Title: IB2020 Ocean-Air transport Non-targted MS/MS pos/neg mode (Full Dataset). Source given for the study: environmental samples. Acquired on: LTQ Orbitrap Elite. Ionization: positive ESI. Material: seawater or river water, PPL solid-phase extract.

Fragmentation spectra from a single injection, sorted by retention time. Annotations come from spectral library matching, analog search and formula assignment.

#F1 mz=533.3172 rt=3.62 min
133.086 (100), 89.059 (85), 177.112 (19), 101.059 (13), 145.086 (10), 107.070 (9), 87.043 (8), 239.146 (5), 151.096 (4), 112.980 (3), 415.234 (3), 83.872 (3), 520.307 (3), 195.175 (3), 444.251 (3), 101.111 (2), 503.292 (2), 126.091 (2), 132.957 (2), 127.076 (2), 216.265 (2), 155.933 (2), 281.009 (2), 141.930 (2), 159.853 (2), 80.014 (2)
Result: Ion formula C23H49O13+; adduct and structure open.
Assigned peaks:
177.112 C8H17O4+
151.096 C6H15O4+
145.086 C7H13O3+
133.086 C6H13O3+
107.070 C4H11O3+
101.059 C5H9O2+
89.059 C4H9O2+
87.043 C4H7O2+

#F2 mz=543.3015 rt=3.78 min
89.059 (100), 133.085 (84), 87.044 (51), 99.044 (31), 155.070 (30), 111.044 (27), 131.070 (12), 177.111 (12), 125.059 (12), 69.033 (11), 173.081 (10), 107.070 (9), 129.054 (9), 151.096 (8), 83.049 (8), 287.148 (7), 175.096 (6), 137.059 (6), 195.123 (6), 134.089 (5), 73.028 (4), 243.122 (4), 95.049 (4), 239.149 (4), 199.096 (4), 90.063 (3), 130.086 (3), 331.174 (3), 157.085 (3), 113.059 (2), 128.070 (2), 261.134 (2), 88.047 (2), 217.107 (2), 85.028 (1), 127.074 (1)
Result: Likely formula C24H46O13 ([M+H]+, ion C24H47O13+).
Assigned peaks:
287.148 C14H23O6+
243.122 C12H19O5+
195.123 C8H19O5+
177.111 C8H17O4+
175.096 C8H15O4+
173.081 C8H13O4+
155.070 C8H11O3+
151.096 C6H15O4+
137.059 C8H9O2+
133.085 C6H13O3+
131.070 C6H11O3+
129.054 C6H9O3+
125.059 C7H9O2+
111.044 C6H7O2+
107.070 C4H11O3+
99.044 C5H7O2+
89.059 C4H9O2+
87.044 C4H7O2+
83.049 C5H7O+
73.028 C3H5O2+
69.033 C4H5O+
Candidates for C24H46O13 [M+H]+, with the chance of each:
OCCOCCOCCOCCOCCOC1COC2C(OCCOCCOCCOCCO)COC12 (in silico): 9%
O=C(O)CCCCC(=O)OCCOCCOCCOCCOCCOCCOCCOCCOCCO: 4%
something else: 87%

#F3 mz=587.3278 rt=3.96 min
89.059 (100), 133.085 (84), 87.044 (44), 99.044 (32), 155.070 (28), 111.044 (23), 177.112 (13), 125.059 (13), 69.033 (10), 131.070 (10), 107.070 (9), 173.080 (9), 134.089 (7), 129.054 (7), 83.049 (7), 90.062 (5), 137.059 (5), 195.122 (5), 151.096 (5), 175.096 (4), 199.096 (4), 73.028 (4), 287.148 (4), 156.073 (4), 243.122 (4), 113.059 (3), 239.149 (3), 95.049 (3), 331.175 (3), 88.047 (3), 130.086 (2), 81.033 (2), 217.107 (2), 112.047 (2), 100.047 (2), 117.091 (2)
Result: Ion formula C26H51O14+; adduct and structure open.
Assigned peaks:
199.096 C10H15O4+
195.122 C8H19O5+
177.112 C8H17O4+
175.096 C8H15O4+
173.080 C8H13O4+
155.070 C8H11O3+
151.096 C6H15O4+
137.059 C8H9O2+
133.085 C6H13O3+
131.070 C6H11O3+
129.054 C6H9O3+
125.059 C7H9O2+
111.044 C6H7O2+
107.070 C4H11O3+
99.044 C5H7O2+
89.059 C4H9O2+
87.044 C4H7O2+
83.049 C5H7O+
73.028 C3H5O2+
69.033 C4H5O+

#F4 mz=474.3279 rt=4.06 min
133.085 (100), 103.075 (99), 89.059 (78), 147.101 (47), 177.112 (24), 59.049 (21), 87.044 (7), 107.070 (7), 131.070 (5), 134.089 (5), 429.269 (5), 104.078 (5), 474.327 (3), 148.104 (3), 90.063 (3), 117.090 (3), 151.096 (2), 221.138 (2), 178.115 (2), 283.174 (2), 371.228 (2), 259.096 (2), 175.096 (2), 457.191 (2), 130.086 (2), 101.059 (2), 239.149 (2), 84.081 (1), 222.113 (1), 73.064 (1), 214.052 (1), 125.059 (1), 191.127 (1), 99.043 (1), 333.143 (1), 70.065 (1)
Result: Likely formula C21H44O10 ([M+NH4]+, ion C21H48NO10+).
Assigned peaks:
474.327 C21H48NO10+ (precursor)
429.269 C19H41O10+ (C2H7N lost)
177.112 C8H17O4+
147.101 C7H15O3+
133.085 C6H13O3+
131.070 C6H11O3+
107.070 C4H11O3+
103.075 C5H11O2+
89.059 C4H9O2+
87.044 C4H7O2+
59.049 C3H7O+
Candidates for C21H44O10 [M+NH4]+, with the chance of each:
CCOCCOCCOCCOCCOCCOCCOCCOCCOCCOC: 12%
something else: 88%

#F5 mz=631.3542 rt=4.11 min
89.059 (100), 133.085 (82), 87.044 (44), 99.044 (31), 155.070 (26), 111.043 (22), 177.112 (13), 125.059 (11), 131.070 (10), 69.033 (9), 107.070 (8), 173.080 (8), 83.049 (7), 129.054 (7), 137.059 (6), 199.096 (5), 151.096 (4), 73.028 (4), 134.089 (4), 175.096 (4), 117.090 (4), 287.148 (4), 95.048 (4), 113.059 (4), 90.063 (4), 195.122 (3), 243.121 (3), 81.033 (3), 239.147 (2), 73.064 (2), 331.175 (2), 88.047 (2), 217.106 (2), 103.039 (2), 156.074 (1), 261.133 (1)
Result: Ion formula C28H55O15+; adduct and structure open.
Assigned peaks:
199.096 C10H15O4+
177.112 C8H17O4+
173.080 C8H13O4+
155.070 C8H11O3+
151.096 C6H15O4+
137.059 C8H9O2+
133.085 C6H13O3+
131.070 C6H11O3+
129.054 C6H9O3+
125.059 C7H9O2+
111.043 C6H7O2+
107.070 C4H11O3+
99.044 C5H7O2+
89.059 C4H9O2+
87.044 C4H7O2+
83.049 C5H7O+
73.028 C3H5O2+
69.033 C4H5O+

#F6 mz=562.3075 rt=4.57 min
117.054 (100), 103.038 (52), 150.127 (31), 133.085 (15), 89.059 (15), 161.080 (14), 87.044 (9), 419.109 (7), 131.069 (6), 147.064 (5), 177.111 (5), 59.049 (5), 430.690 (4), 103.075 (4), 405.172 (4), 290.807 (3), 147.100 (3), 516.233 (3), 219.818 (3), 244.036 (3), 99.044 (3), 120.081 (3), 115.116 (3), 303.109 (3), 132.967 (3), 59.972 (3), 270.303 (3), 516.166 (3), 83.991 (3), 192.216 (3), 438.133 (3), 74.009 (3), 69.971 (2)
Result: Ion formula C23H48NO14+; adduct and structure open.
Assigned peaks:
177.111 C8H17O4+
161.080 C7H13O4+
150.127 C10H16N+
147.064 C6H11O4+
133.085 C6H13O3+
131.069 C6H11O3+
117.054 C5H9O3+
103.075 C5H11O2+
103.038 C4H7O3+
89.059 C4H9O2+
87.044 C4H7O2+
59.049 C3H7O+

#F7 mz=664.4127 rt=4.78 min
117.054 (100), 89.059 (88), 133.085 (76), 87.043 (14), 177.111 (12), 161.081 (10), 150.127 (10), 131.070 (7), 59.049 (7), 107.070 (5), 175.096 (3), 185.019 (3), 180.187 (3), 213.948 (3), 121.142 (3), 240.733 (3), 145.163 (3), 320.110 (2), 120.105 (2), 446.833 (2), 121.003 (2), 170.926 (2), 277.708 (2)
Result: Likely formula C29H58O15 ([M+NH4]+, ion C29H62NO15+).
Assigned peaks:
177.111 C8H17O4+
161.081 C7H13O4+
150.127 C10H16N+
133.085 C6H13O3+
131.070 C6H11O3+
117.054 C5H9O3+
107.070 C4H11O3+
89.059 C4H9O2+
87.043 C4H7O2+
59.049 C3H7O+
Candidates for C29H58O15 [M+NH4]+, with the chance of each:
CCOCCOCCOCCOCCOCCOCCOCCOCCOCCOCCOCCOCCOCC(=O)OC: 17%
CCOC(=O)CCOCCOCCOCCOCCOCCOCCOCCOCCOCCOCCOCCOCCO: 5%
something else: 78%

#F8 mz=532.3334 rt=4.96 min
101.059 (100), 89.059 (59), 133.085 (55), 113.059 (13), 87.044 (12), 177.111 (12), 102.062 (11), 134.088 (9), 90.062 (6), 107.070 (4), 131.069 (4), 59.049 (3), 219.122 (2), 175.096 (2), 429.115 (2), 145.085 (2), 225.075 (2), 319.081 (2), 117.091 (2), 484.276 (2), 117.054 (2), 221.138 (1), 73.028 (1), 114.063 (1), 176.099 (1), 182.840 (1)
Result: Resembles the [M+NH4]+ spectrum of undecaethylene glycol (OCCOCCOCCOCCOCCOCCOCCOCCOCCOCCOCCO, m/z 520.3328); the precursor differs by +C. That gives C23H46O12 ([M+NH4]+). The formula is firmer than the structure.
Assigned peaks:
221.138 C10H21O5+
177.111 C8H17O4+
175.096 C8H15O4+
145.085 C7H13O3+
133.085 C6H13O3+
131.069 C6H11O3+
101.059 C5H9O2+
89.059 C4H9O2+
87.044 C4H7O2+

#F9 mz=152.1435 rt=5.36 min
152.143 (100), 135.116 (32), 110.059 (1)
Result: Ion formula C10H18N+; adduct and structure open.
Assigned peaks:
152.143 C10H18N+ (precursor)
135.116 C10H15+ (NH3 lost)

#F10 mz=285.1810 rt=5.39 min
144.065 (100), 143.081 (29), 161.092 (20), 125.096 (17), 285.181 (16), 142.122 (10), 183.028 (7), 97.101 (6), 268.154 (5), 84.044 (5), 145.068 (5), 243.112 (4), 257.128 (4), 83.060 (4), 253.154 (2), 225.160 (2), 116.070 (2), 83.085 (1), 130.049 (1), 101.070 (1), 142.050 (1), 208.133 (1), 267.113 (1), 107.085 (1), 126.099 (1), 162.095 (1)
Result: Likely formula C14H24N2O4 ([M+H]+, ion C14H25N2O4+).
Assigned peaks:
285.181 C14H25N2O4+ (precursor)
268.154 C14H22NO4+ (NH3 lost)
161.092 C6H13N2O3+
144.065 C6H10NO3+
143.081 C6H11N2O2+
142.122 C8H16NO+
125.096 C8H13O+
97.101 C7H13+
84.044 C4H6NO+
Candidates, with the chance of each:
CCCCCC=CC(=O)NC(CCC(N)=O)C(=O)OC as [M+H]+ (in silico): 15%
CCCCCC(O)CC(=O)NC(CCC(N)=O)C(=O)OC as [M+H-H2O]+ (in silico): 5%
something else: 80%

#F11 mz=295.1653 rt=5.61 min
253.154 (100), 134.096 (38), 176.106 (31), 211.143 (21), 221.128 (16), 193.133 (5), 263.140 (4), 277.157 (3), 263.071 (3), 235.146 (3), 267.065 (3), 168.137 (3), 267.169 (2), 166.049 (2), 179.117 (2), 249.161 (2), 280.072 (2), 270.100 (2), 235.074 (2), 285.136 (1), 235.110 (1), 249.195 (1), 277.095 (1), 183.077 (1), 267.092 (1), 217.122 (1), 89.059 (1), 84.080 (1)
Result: Ion formula probably C15H23N2O4+.
Assigned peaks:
253.154 C13H21N2O3+ (C2H2O lost)
221.128 C12H17N2O2+ (C3H6O2 lost)
211.143 C11H19N2O2+ (C4H4O2 lost)
193.133 C11H17N2O+
176.106 C11H14NO+
134.096 C9H12N+

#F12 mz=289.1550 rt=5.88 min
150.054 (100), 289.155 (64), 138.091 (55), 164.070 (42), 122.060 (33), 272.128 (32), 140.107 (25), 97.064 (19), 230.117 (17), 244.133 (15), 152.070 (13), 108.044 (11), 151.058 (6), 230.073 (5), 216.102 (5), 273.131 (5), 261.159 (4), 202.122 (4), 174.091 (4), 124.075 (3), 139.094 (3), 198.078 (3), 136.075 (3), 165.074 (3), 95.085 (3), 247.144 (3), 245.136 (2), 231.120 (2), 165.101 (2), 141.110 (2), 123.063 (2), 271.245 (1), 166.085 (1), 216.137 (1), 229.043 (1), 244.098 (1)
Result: Ion formula C16H21N2O3+; adduct and structure open.
Assigned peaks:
289.155 C16H21N2O3+ (precursor)
272.128 C16H18NO3+ (NH3 lost)
261.159 C15H21N2O2+ (CO lost)
244.133 C15H18NO2+ (CH3NO lost)
230.117 C14H16NO2+ (C2H5NO lost)
216.102 C13H14NO2+ (C3H7NO lost)
202.122 C13H16NO+ (C3H5NO2 lost)
174.091 C11H12NO+
164.070 C9H10NO2+
152.070 C8H10NO2+
150.054 C8H8NO2+
140.107 C8H14NO+
138.091 C8H12NO+
122.060 C7H8NO+
108.044 C6H6NO+
97.064 C6H9O+

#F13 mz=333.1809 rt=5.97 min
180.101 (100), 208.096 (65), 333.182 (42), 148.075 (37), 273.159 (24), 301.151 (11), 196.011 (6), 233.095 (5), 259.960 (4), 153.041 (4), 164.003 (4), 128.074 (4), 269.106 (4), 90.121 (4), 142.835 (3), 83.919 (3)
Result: Likely formula C18H24N2O4 ([M+H]+, ion C18H25N2O4+).
Assigned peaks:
333.182 C18H25N2O4+ (precursor)
273.159 C16H21N2O2+ (C2H4O2 lost)
233.095 C17H13O+
208.096 C11H14NO3+
180.101 C10H14NO2+
148.075 C9H10NO+

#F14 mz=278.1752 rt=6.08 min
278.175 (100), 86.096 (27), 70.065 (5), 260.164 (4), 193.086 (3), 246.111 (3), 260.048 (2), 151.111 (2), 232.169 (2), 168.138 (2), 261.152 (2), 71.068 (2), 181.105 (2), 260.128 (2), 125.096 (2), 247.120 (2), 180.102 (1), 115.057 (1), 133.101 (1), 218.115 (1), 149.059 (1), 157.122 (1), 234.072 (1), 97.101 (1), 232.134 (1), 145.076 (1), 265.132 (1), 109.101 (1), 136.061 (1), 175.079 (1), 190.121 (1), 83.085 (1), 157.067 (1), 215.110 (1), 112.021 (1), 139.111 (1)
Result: Ion formula C16H24NO3+; adduct and structure open.
Assigned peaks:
278.175 C16H24NO3+ (precursor)
260.164 C16H22NO2+ (H2O lost)
232.169 C15H22NO+ (CH2O2 lost)
193.086 C11H13O3+ (C5H11N lost)
180.102 C10H14NO2+ (C6H10O lost)
168.138 C10H18NO+
151.111 C10H15O+
133.101 C10H13+
125.096 C8H13O+
86.096 C5H12N+
70.065 C4H8N+

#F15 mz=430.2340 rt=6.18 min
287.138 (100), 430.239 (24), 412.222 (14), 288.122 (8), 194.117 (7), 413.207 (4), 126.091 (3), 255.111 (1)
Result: Ion formula C23H32N3O5+; adduct and structure open.
Assigned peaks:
413.207 C23H29N2O5+ (NH3 lost)
412.222 C23H30N3O4+ (H2O lost)
288.122 C16H18NO4+
287.138 C16H19N2O3+
194.117 C11H16NO2+

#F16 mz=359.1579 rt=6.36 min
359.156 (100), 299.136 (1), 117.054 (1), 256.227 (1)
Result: Ion formula C17H24N2NaO5+; adduct and structure open.
Assigned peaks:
359.156 C17H24N2NaO5+ (precursor)
299.136 C15H20N2NaO3+ (C2H4O2 lost)
117.054 C5H9O3+
Candidates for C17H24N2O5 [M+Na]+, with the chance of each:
CCC(=O)Nc1cccc(N(CCOC(C)=O)CCOC(C)=O)c1: 14%
something else: 86%

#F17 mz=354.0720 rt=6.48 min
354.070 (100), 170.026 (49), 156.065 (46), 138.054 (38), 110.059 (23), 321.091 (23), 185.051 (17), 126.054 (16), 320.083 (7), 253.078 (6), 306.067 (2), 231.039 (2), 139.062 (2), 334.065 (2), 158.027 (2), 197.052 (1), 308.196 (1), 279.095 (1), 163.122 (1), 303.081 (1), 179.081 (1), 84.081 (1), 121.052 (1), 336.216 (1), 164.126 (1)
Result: C15H13F2N3O3S, [M+H]+: 4'-O-Demethyl pantoprazole sulfide or an isomer (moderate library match). COc1c(CSc2nc3ccc(OC(F)F)cc3[nH]2)[nH]ccc1=O.
Assigned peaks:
354.070 C15H14F2N3O3S+ (precursor)
321.091 C15H13F2N3O3+•
320.083 C15H12F2N3O3+ (H2S lost)
306.067 C14H10F2N3O3+ (CH4S lost)
185.051 C8H7F2N2O+
170.026 C7H8NO2S+
138.054 C7H8NO2+
126.054 C6H8NO2+
110.059 C6H8NO+

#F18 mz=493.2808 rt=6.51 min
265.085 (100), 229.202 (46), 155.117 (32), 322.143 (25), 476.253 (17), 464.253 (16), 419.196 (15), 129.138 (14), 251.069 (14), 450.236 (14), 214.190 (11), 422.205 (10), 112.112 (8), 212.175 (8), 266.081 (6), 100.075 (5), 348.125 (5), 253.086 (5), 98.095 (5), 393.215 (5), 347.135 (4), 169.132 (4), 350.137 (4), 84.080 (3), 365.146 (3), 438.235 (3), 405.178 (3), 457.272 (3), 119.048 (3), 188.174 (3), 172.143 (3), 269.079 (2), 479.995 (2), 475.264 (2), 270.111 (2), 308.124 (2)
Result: Likely formula C28H36N4O4 ([M+H]+, ion C28H37N4O4+).
Assigned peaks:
476.253 C28H34N3O4+ (NH3 lost)
464.253 C27H34N3O4+ (CH3N lost)
450.236 C26H32N3O4+ (C2H5N lost)
422.205 C24H28N3O4+ (C4H9N lost)
419.196 C25H27N2O4+ (C3H10N2 lost)
393.215 C24H29N2O3+
322.143 C20H20NO3+
266.081 C16H12NO3+
265.085 C17H13O3+
251.069 C16H11O3+
229.202 C11H25N4O+
214.190 C11H24N3O+
212.175 C11H22N3O+
155.117 C8H15N2O+
129.138 C7H17N2+
112.112 C7H14N+
100.075 C5H10NO+
98.095 C6H12N+
Candidates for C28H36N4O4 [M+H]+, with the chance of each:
O=C1CC2NCCCNCCCCN(CCCN1)C(=O)C=Cc1ccc(O)c(c1)Oc1ccc2cc1: 18%
O=C1C2c3cc(ccc3OC2c2ccc(O)cc2)C2CC(O)=NCCCN1CCCCNCCCN2: 14%
O=C1CC2NCCCNCCCCN(CCCN1)C(=O)C1c3c(cccc32)OC1c1ccc(O)cc1: 5%
something else: 63%
